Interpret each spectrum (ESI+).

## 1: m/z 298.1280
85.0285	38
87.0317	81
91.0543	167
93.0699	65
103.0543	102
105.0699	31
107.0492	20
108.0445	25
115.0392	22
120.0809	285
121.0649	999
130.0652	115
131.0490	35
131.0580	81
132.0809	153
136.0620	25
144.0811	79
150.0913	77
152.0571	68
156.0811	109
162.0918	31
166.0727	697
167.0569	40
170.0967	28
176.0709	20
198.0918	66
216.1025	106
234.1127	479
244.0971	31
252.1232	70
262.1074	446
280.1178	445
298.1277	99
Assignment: Ion C14H20NO6+, likely [M+H]+ of C14H19NO6; structure open. (p = 0.93). Eluted at 331 s.
Peak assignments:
- 91.0543: C7H7+
- 93.0699: C7H9+
- 103.0543: C8H7+ loss of C6H13NO6
- 120.0809: C8H10N+ loss of C6H10O6
- 121.0649: C8H9O+ loss of C6H11NO5
- 130.0652: C9H8N+ loss of C5H12O6
- 132.0809: C9H10N+ loss of C5H10O6
- 144.0811: C10H10N+ loss of C4H10O6
- 150.0913: C9H12NO+ loss of C5H8O5
- 156.0811: C11H10N+ loss of C3H10O6
- 198.0918: C13H12NO+ loss of CH8O5
- 216.1025: C13H14NO2+ loss of CH6O4
- 234.1127: C13H16NO3+ loss of CH2O2 + H2O
- 252.1232: C13H18NO4+ loss of CH2O2
- 262.1074: C14H16NO4+ loss of 2 H2O
- 280.1178: C14H18NO5+ loss of H2O
- 298.1277: precursor
Possible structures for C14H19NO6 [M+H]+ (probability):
- O=C(O)C(Cc1ccccc1)NCC(=O)C(O)C(O)CO (0.17)
- O=C(O)C(Cc1ccccc1)NCC1(O)OCC(O)C1O (0.14)
- something else (0.69)

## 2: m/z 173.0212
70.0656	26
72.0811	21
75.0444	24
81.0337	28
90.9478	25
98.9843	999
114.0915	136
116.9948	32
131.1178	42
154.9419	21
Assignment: Ion C3H10O6P+, likely [M+H]+ of C3H9O6P; structure open. (p = 0.98). Eluted at 317 s.
Peak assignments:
- 98.9843: H4O4P+ loss of C3H6O2
Possible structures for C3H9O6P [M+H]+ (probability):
- Glycerol 3-phosphate, O=P(O)(O)OCC(O)CO (0.13)
- Glycerol 2-phosphate, O=P(O)(O)OC(CO)CO (0.13)
- 1,1-dihydroxypropan-2-yl dihydrogen phosphate, CC(OP(=O)(O)O)C(O)O (0.04)
- 1,2-dihydroxypropyl dihydrogen phosphate, CC(O)C(O)OP(=O)(O)O (0.04)
- something else (0.66)

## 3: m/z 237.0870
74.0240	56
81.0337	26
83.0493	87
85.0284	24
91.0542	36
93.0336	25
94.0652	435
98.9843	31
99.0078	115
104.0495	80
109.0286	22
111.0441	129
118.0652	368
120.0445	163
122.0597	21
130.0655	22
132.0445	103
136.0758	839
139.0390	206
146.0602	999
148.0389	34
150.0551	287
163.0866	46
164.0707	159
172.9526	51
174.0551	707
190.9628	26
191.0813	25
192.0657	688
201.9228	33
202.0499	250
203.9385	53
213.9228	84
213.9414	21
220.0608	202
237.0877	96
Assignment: C11H12N2O4, seen as [M+H]+. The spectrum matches Formylkynurenine, NC(CC(=O)c1ccccc1NC=O)C(=O)O (MSI level 2). Eluted at 277 s.
Peak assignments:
- 74.0240: C2H4NO2+ loss of C9H9NO2
- 91.0542: C7H7+ loss of C4H6N2O4
- 94.0652: C6H8N+ loss of C5H5NO4
- 99.0078: C4H3O3+ loss of C7H10N2O
- 104.0495: C7H6N+ loss of C4H7NO4
- 118.0652: C8H8N+ loss of C3H5NO4
- 120.0445: C7H6NO+ (*c1ccccc1NC=O)
- 122.0597: C7H8NO+ (*c1ccccc1NC=O)
- 130.0655: C9H8N+ loss of C2H5NO4
- 132.0445: C8H6NO+ loss of C3H7NO3
- 136.0758: C8H10NO+ loss of C3H3NO3
- 146.0602: C9H8NO+ loss of C2H5NO3
- 148.0389: C8H6NO2+ (*C(=O)c1ccccc1NC=O)
- 150.0551: C8H8NO2+ (*C(=O)c1ccccc1NC=O)
- 163.0866: C9H11N2O+ loss of C2H2O3
- 164.0707: C9H10NO2+ (*CC(=O)c1ccccc1NC=O)
- 174.0551: C10H8NO2+ loss of CH5NO2
- 191.0813: C10H11N2O2+ loss of CH2O2
- 192.0657: C10H10NO3+ loss of CH3NO
- 202.0499: C11H8NO3+ loss of H2O + NH3
- 220.0608: C11H10NO4+ loss of NH3
- 237.0877: precursor

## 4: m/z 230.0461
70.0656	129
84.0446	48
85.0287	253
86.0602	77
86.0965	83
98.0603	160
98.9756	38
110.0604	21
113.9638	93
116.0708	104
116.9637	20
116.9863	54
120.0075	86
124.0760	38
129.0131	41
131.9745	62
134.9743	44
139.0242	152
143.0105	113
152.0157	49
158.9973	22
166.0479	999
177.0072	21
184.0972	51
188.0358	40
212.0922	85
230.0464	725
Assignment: Ion C7H13NNaO4S+, likely [M+Na]+ of C7H13NO4S; structure open. (p = 0.91). Eluted at 222 s.
Peak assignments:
- 70.0656: C4H8N+ loss of C3H5NaO4S
- 84.0446: C4H6NO+ loss of C3H7NaO3S
- 85.0287: C4H5O2+ loss of C3H8NNaO2S
- 86.0602: C4H8NO+ loss of C3H5NaO3S
- 86.0965: C5H12N+ loss of C2HNaO4S
- 98.0603: C5H8NO+ loss of C2H5NaO3S
- 113.9638: C3NO2S+ loss of C4H13NaO2
- 116.0708: C5H10NO2+ loss of C2H3NaO2S
- 131.9745: C3H2NO3S+ loss of C4H11NaO
- 134.9743: C3H3O4S+ loss of C4H10NNa
- 152.0157: C7H6NOS+ loss of H7NaO3
- 166.0479: C6H9NNaO3+ loss of CH4OS
- 188.0358: C5H11NNaO3S+ loss of C2H2O
- 230.0464: precursor
Possible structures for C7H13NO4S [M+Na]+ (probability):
- N-Acetylmethionine sulfoxide, CC(=O)NC(CCS(C)=O)C(=O)O (0.44)
- something else (0.56)

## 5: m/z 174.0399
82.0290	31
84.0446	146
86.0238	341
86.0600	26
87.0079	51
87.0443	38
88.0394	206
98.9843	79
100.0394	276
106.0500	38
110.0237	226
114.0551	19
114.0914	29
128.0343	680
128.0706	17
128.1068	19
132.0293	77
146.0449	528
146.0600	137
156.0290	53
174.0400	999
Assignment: Ion formula C6H8NO5+; adduct and structure open. (p = 1.00). Eluted at 303 s.
Peak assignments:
- 82.0290: C4H4NO+ loss of C2H4O4
- 84.0446: C4H6NO+ loss of C2H2O4
- 86.0238: C3H4NO2+ loss of C3H4O3
- 87.0079: C3H3O3+ loss of C3H5NO2
- 87.0443: C4H7O2+ loss of C2HNO3
- 88.0394: C3H6NO2+ loss of C3H2O3
- 100.0394: C4H6NO2+ loss of C2H2O3
- 110.0237: C5H4NO2+ loss of CH2O2 + H2O
- 128.0343: C5H6NO3+ loss of CH2O2
- 132.0293: C4H6NO4+ loss of C2H2O
- 146.0449: C5H8NO4+ loss of CO
- 156.0290: C6H6NO4+ loss of H2O
- 174.0400: precursor

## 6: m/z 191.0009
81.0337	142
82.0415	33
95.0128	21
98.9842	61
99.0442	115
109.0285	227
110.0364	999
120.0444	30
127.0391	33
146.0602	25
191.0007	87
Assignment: Ion formula C6H7O5S+; adduct and structure open. May be an in-source fragment. (p = 0.98). Eluted at 311 s.
Peak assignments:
- 81.0337: C5H5O+ loss of CH2O4S
- 99.0442: C5H7O2+ loss of CO3S
- 109.0285: C6H5O2+ loss of H2O3S
- 110.0364: C6H6O2+•
- 191.0007: precursor

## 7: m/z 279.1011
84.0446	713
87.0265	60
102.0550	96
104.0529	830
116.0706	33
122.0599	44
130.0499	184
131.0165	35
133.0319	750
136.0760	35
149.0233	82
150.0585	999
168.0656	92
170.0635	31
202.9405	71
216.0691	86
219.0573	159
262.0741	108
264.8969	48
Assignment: gamma-Glutamylmethionine, C10H18N2O5S, [M+H]+, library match (level 2). SMILES CSCCC(NC(=O)CCC(N)C(=O)O)C(=O)O. Eluted at 323 s.
Peak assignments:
- 84.0446: C4H6NO+ loss of C6H13NO4S
- 87.0265: C4H7S+ loss of C6H12N2O5
- 102.0550: C4H8NO2+ (*CCC(N)C(=O)O)
- 104.0529: C4H10NS+ loss of C6H9NO5
- 122.0599: C7H8NO+ loss of C3H11NO4S
- 130.0499: C5H8NO3+ (*C(=O)CCC(N)C(=O)O)
- 131.0165: C5H7O2S+ loss of C5H12N2O3
- 133.0319: C5H9O2S+ (*C(CCSC)C(=O)O)
- 150.0585: C5H12NO2S+ (*NC(CCSC)C(=O)O)
- 168.0656: C8H10NO3+ loss of C2H9NO2S
- 170.0635: C8H12NOS+ loss of C2H7NO4
- 216.0691: C9H14NO3S+ loss of CH5NO2
- 262.0741: C10H16NO5S+ loss of NH3

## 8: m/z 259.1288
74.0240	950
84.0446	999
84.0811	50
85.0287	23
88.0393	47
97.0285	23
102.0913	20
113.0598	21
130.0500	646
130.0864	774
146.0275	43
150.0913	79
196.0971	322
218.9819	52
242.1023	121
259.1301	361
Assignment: Level 3: related to the [M+H]+ ion of Glutamylglycine, NC(CCC(=O)NCC(=O)O)C(=O)O, with +C4H6 (+54.0470 Da). That gives C11H18N2O5 ([M+H]+). The link is tentative. Eluted at 213 s.
Peak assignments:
- 84.0446: C4H6NO+ loss of C7H13NO4
- 85.0287: C4H5O2+ loss of C7H14N2O3
- 130.0500: C5H8NO3+ loss of C6H11NO2
- 130.0864: C6H12NO2+ loss of C5H7NO3
- 150.0913: C9H12NO+ loss of C2H7NO4
- 196.0971: C10H14NO3+ loss of CH5NO2
- 242.1023: C11H16NO5+ loss of NH3
- 259.1301: precursor

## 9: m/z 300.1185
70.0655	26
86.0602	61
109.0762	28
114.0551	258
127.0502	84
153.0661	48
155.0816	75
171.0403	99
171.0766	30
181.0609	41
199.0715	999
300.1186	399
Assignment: Ion C12H18N3O6+, likely [M+H]+ of C12H17N3O6; structure open. (p = 0.89). Eluted at 369 s.
Peak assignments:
- 86.0602: C4H8NO+
- 114.0551: C5H8NO2+ loss of C7H10N2O4
- 127.0502: C5H7N2O2+ loss of C7H11NO4
- 153.0661: C7H9N2O2+ loss of C5H9NO4
- 155.0816: C7H11N2O2+ loss of C5H7NO4
- 171.0403: C6H7N2O4+ loss of C6H11NO2
- 181.0609: C8H9N2O3+ loss of C4H9NO3
- 199.0715: C8H11N2O4+ loss of C4H7NO2
- 300.1186: precursor

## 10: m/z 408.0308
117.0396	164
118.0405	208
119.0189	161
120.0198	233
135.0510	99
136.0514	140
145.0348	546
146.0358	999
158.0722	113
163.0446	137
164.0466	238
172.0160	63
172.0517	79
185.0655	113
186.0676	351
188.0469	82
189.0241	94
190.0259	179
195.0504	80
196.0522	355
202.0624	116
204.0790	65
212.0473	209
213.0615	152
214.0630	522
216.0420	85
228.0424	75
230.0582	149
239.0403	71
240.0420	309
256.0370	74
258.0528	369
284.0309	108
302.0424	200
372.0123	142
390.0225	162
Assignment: Formula only (level 4): C14H7F2N7O4S, [M+H]+. Eluted at 351 s.
Peak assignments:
- 230.0582: C9H5FN7+ loss of C5H3FO4S
- 284.0309: C11H8F2N3O2S+ loss of C3N4O2
- 390.0225: C14H6F2N7O3S+ loss of H2O

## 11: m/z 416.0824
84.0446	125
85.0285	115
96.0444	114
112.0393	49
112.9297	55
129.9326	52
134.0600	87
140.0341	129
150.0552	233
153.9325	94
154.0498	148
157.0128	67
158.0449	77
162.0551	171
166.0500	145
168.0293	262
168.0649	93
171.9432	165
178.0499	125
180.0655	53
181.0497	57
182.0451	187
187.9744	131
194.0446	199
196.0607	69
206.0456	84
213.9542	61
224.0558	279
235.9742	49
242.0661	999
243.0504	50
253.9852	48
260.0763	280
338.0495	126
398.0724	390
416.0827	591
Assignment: Best ion formula, uncertain: C16H18NO12+. (p = 0.53). Eluted at 357 s.
Peak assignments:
- 84.0446: C4H6NO+
- 85.0285: C4H5O2+
- 96.0444: C5H6NO+
- 112.0393: C5H6NO2+
- 134.0600: C8H8NO+
- 140.0341: C6H6NO3+
- 150.0552: C8H8NO2+
- 154.0498: C7H8NO3+
- 157.0128: C6H5O5+
- 158.0449: C6H8NO4+
- 162.0551: C9H8NO2+
- 166.0500: C8H8NO3+
- 168.0293: C7H6NO4+
- 168.0649: C8H10NO3+
- 178.0499: C9H8NO3+
- 180.0655: C9H10NO3+
- 181.0497: C9H9O4+
- 182.0451: C8H8NO4+
- 194.0446: C9H8NO4+
- 196.0607: C9H10NO4+
- 206.0456: C10H8NO4+
- 224.0558: C10H10NO5+ loss of C6H8O7
- 242.0661: C10H12NO6+ loss of C6H6O6
- 243.0504: C10H11O7+ loss of C6H7NO5
- 260.0763: C10H14NO7+ loss of C6H4O5
- 338.0495: C14H12NO9+ loss of C2H6O3
- 398.0724: C16H16NO11+ loss of H2O
- 416.0827: precursor

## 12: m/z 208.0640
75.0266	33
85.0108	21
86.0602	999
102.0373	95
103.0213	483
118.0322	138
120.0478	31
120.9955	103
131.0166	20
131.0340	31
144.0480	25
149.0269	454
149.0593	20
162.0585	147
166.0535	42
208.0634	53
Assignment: Ion C7H14NO4S+, likely [M+H]+ of C7H13NO4S; structure open. (p = 1.00). Eluted at 329 s.
Peak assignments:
- 86.0602: C4H8NO+ loss of C3H6O3S
- 102.0373: C4H8NS+ loss of C3H6O4
- 103.0213: C4H7OS+ loss of C3H7NO3
- 118.0322: C4H8NOS+ loss of C3H6O3
- 120.9955: C3H5O3S+ loss of C4H9NO
- 149.0269: C5H9O3S+ loss of C2H5NO
- 162.0585: C6H12NO2S+ loss of CH2O2
- 166.0535: C5H12NO3S+ loss of C2H2O
- 208.0634: precursor
Possible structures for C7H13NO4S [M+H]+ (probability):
- CC(=O)NCCSCC(O)C(=O)O (in silico) (0.17)
- S-(2-Hydroxyethyl)-N-acetyl-cysteine, CC(=O)NC(CSCCO)C(=O)O (0.04)
- something else (0.79)

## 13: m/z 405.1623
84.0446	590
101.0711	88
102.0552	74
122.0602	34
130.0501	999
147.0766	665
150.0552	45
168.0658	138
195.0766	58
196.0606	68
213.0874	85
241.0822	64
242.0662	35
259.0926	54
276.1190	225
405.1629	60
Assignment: Ion C15H25N4O9+, likely [M+H]+ of C15H24N4O9; structure open. (p = 0.99). Eluted at 222 s.
Peak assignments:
- 84.0446: C4H6NO+
- 101.0711: C4H9N2O+
- 102.0552: C4H8NO2+
- 130.0501: C5H8NO3+
- 147.0766: C5H11N2O3+
- 150.0552: C8H8NO2+
- 168.0658: C8H10NO3+
- 195.0766: C9H11N2O3+
- 196.0606: C9H10NO4+
- 213.0874: C9H13N2O4+ loss of C6H12N2O5
- 241.0822: C10H13N2O5+ loss of C5H12N2O4
- 259.0926: C10H15N2O6+ loss of C5H10N2O3
- 276.1190: C10H18N3O6+ loss of C5H7NO3
- 405.1629: precursor
Possible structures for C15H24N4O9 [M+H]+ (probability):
- NC(=O)CCC(NC(=O)CCC(NC(=O)CCC(N)C(=O)O)C(=O)O)C(=O)O (0.44)
- something else (0.56)

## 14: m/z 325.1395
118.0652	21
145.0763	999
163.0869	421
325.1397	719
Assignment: Ion C15H21N2O6+, likely [M+H]+ of C15H20N2O6; structure open. Class: Organooxygen compounds. (p = 0.99). Eluted at 215 s.
Peak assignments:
- 145.0763: C9H9N2+ loss of C6H12O6
- 163.0869: C9H11N2O+ loss of C6H10O5
- 325.1397: precursor
Possible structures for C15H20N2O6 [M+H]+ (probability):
- Cc1ccc2nc(COC3OC(CO)C(O)C(O)C3O)[nH]c2c1 (in silico) (0.14)
- something else (0.86)

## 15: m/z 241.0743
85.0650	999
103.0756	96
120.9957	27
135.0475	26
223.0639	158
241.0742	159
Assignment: Ion C8H17O6S+, likely [M+H]+ of C8H16O6S; structure open. (p = 0.96). Eluted at 227 s.
Peak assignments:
- 85.0650: C5H9O+ loss of C3H8O5S
- 103.0756: C5H11O2+ loss of C3H6O4S
- 223.0639: C8H15O5S+ loss of H2O
- 241.0742: precursor

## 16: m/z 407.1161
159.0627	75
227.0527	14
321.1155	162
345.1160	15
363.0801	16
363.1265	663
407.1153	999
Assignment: Ion C14H24NaO12+, likely [M+Na]+ of C14H24O12; structure open. (p = 0.99). Eluted at 282 s.
Peak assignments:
- 159.0627: C5H12NaO4+
- 321.1155: C11H22NaO9+ loss of C3H2O3
- 363.1265: C13H24NaO10+ loss of CO2
- 407.1153: precursor

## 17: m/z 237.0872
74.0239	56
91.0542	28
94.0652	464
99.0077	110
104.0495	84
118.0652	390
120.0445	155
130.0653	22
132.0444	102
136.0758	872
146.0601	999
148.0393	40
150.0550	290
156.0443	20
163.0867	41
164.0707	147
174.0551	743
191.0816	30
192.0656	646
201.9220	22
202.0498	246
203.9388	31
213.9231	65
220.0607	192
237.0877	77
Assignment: Neutral formula C11H12N2O4 ([M+H]+); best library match Formylkynurenine, SMILES NC(CC(=O)c1ccccc1NC=O)C(=O)O. Eluted at 304 s.
Peak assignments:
- 74.0239: C2H4NO2+ loss of C9H9NO2
- 91.0542: C7H7+ loss of C4H6N2O4
- 94.0652: C6H8N+ loss of C5H5NO4
- 99.0077: C4H3O3+ loss of C7H10N2O
- 104.0495: C7H6N+ loss of C4H7NO4
- 118.0652: C8H8N+ loss of C3H5NO4
- 120.0445: C7H6NO+ (*c1ccccc1NC=O)
- 130.0653: C9H8N+ loss of C2H5NO4
- 132.0444: C8H6NO+ loss of C3H7NO3
- 136.0758: C8H10NO+ loss of C3H3NO3
- 146.0601: C9H8NO+ loss of C2H5NO3
- 148.0393: C8H6NO2+ (*C(=O)c1ccccc1NC=O)
- 150.0550: C8H8NO2+ (*C(=O)c1ccccc1NC=O)
- 156.0443: C10H6NO+ loss of CH7NO3
- 163.0867: C9H11N2O+ loss of C2H2O3
- 164.0707: C9H10NO2+ (*CC(=O)c1ccccc1NC=O)
- 174.0551: C10H8NO2+ loss of CH5NO2
- 191.0816: C10H11N2O2+ loss of CH2O2
- 192.0656: C10H10NO3+ loss of CH3NO
- 202.0498: C11H8NO3+ loss of H2O + NH3
- 220.0607: C11H10NO4+ loss of NH3
- 237.0877: precursor

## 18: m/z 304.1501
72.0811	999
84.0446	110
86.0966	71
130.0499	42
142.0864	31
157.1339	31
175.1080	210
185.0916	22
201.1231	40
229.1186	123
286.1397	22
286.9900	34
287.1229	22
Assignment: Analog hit: Ophthalmic acid | CCC(N)C(=O)N(CC(=O)O)C(=O)CCC(N)C(=O)O | [M+H]+ | delta +14.0157 | +CH2. Formula C12H21N3O6, [M+H]+. The link is tentative. Eluted at 248 s.
Peak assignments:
- 72.0811: C4H10N+
- 84.0446: C4H6NO+
- 130.0499: C5H8NO3+ loss of C7H14N2O3
- 157.1339: C8H17N2O+ loss of C4H5NO5
- 175.1080: C7H15N2O3+ loss of C5H7NO3
- 229.1186: C10H17N2O4+ loss of C2H5NO2
- 287.1229: C12H19N2O6+ loss of NH3

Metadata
Organism or sample type: Solanum lycopersicum
MS platform: Q Exactive
Sample metadata: method: Scherzo column, positive ESI, Q Exactive; extract: methanol-water (1:1); material: Leaves
Title: Tomato Endophyte Positive Mode
